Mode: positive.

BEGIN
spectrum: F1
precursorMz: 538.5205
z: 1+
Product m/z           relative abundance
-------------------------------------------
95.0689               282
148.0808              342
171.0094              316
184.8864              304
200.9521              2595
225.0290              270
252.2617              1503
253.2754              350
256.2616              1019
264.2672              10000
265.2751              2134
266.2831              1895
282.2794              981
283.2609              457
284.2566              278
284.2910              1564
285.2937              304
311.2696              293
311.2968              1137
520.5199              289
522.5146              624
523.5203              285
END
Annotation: Lipid: Cer 18:1;O2/16:0 (C34H67NO3, [M+H]+). Double-bond positions are not determined. RT = 9.6 min.
Fragment ions: 256.2616 C16H34NO+ | 264.2672 C18H34N+ | 266.2831 C18H36N+ | 282.2794 C18H36NO+ | 283.2609 C18H35O2+ | 311.2968 C20H39O2+

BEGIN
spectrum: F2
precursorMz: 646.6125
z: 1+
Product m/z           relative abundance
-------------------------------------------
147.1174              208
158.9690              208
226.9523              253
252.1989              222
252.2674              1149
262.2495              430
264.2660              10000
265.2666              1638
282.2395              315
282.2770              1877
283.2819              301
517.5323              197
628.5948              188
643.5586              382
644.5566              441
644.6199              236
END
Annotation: Lipid: Cer 18:1;O2/24:2 (C42H79NO3, [M+H]+). RT = 10.7 min.
Fragment ions: 252.2674 C17H34N+ | 264.2660 C18H34N+ | 282.2770 C18H36NO+

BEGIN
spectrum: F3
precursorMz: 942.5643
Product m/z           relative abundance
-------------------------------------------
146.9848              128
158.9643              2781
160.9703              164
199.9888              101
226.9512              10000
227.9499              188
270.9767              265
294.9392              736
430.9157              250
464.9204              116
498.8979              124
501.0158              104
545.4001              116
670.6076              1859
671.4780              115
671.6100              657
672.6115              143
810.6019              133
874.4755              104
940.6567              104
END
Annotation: Unknown. RT = 11.5 min

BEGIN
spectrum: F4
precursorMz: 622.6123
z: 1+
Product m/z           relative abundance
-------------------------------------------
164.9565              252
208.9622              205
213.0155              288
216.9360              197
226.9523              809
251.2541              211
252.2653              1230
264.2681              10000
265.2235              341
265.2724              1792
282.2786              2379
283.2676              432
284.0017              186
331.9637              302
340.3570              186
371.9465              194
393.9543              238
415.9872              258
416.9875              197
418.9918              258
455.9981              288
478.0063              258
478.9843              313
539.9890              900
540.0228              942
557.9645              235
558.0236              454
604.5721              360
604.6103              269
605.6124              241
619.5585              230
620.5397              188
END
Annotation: Head-group and chain ions give ceramide: Cer 18:1;O2/22:0, C40H79NO3, [M+H]+. RT = 11.6 min.
Fragment ions: 264.2681 C18H34N+ | 282.2786 C18H36NO+

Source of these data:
Source given for the study: animalia
Instrument: maXis
Preparation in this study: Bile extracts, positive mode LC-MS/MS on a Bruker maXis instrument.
Material: bile
Method: positive mode LC-MS/MS, maXis
Dataset: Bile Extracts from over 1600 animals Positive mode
Keywords: Bile Acids, Animals, Bile Salts
